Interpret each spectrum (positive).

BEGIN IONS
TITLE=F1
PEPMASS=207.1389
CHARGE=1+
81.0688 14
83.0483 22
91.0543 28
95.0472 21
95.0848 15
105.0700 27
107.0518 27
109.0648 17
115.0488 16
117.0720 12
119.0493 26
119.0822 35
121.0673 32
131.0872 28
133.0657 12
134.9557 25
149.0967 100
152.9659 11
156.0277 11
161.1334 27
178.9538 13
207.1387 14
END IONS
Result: Ion formula C13H19O2+; adduct and structure open. Confidence 0.92. RT = 102 s

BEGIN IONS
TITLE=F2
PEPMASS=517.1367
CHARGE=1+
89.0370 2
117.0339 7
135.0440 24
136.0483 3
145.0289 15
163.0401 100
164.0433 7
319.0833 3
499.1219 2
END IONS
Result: Isochlorogenic acid A, O=C(C=Cc1ccc(O)c(O)c1)OC1CC(O)(C(=O)O)CC(OC(=O)C=Cc2ccc(O)c(O)c2)C1O or a close isomer (C25H24O12, [M+H]+). Confidence 0.95. RT = 141 s.
Structure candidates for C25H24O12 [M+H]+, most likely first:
  Isochlorogenic acid A, O=C(C=Cc1ccc(O)c(O)c1)OC1CC(O)(C(=O)O)CC(OC(=O)C=Cc2ccc(O)c(O)c2)C1O 42%
  3,4-di-O-caffeoylquinic acid, O=C(C=Cc1ccc(O)c(O)c1)OC1CC(O)(C(=O)O)CC(O)C1OC(=O)C=Cc1ccc(O)c(O)c1 17%
  Cynarin, O=C(C=Cc1ccc(O)c(O)c1)OC1CC(OC(=O)C=Cc2ccc(O)c(O)c2)(C(=O)O)CC(O)C1O 13%
  1,4-Dicaffeoylquinic acid, O=C(C=Cc1ccc(O)c(O)c1)OC1C(O)CC(OC(=O)C=Cc2ccc(O)c(O)c2)(C(=O)O)CC1O 6%
  something else 22%

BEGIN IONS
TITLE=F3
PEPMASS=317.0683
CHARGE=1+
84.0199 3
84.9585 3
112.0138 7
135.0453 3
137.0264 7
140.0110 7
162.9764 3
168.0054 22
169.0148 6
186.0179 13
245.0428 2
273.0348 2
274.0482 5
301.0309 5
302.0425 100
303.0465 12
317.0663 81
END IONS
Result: Ion formula C16H13O7+; adduct and structure open. Confidence 1.00. RT = 165 s

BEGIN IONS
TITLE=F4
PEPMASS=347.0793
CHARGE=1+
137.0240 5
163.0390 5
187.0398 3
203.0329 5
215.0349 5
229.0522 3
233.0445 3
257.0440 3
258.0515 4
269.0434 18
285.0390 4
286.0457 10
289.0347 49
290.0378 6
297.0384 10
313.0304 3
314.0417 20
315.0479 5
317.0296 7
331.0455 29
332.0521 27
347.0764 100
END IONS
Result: Axillarin, COc1c(O)cc2oc(-c3ccc(O)c(O)c3)c(OC)c(=O)c2c1O or a close isomer (C17H14O8, [M+H]+). Class: Flavonoids. Confidence 0.98. RT = 166 s.
Structure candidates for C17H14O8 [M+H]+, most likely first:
  Axillarin, COc1c(O)cc2oc(-c3ccc(O)c(O)c3)c(OC)c(=O)c2c1O 28%
  something else 72%

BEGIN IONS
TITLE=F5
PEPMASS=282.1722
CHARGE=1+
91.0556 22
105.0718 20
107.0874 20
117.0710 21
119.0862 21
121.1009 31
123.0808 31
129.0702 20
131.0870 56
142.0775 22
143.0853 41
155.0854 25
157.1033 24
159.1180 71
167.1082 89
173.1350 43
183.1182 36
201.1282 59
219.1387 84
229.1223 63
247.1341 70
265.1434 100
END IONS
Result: C15H24NO4+; most likely C15H20O4 as [M+NH4]+. No structure assigned. Confidence 0.97. RT = 170 s.
Structure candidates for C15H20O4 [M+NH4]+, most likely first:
  Ambrosic acid, C=C(C(=O)O)C1CC2(C)C(=O)CCC23OC1CC3C 45%
  Carpesiolin, C=C1C(=O)OC2CC(C)C3CCC(=O)C3(C)C(O)C12 8%
  Coronopilin, C=C1C(=O)OC2C1CCC(C)C1(O)CCC(=O)C21C 7%
  C=C1C(=O)OCC1CC=C(C)CC1CC(C)C(=O)O1 7%
  Peruvin, C=C1C(=O)OC2CC(C)C3(O)CCC(=O)C3(C)CC12 6%
  something else 27%

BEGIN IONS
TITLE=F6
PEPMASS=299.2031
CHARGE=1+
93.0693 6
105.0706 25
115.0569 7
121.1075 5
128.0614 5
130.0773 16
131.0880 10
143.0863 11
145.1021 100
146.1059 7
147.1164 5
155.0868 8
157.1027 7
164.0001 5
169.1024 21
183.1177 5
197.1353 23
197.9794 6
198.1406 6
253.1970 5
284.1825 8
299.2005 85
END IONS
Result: Ion formula C20H27O2+; adduct and structure open. Confidence 1.00. RT = 203 s.
Structure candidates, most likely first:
  CC(C)(O)c1ccc2c(c1)CCC1C(C)(C(=O)O)CCCC21C as [M+H-H2O]+ 30%
  C=C(C)c1ccc2c(c1)CCC1C(C)(C(=O)O)CCCC21C as [M+H]+ 14%
  CC(C)c1ccc2c(c1)C(O)CC1C(C)(C(=O)O)CCCC21C as [M+H-H2O]+ 5%
  C=CCc1ccc2c(c1)CCC1C(C)(C(=O)O)CCCC21C as [M+H]+ 5%
  something else 46%

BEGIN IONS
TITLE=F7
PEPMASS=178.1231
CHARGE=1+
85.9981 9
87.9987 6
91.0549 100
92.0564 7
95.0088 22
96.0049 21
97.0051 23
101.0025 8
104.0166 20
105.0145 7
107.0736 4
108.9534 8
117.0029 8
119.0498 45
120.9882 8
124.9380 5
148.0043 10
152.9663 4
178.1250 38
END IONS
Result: Ion formula C11H16NO+; adduct and structure open. Confidence 0.91. RT = 243 s

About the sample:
Acquired on: Maxis II HD Bruker q-TOF
Run type: standard
Project: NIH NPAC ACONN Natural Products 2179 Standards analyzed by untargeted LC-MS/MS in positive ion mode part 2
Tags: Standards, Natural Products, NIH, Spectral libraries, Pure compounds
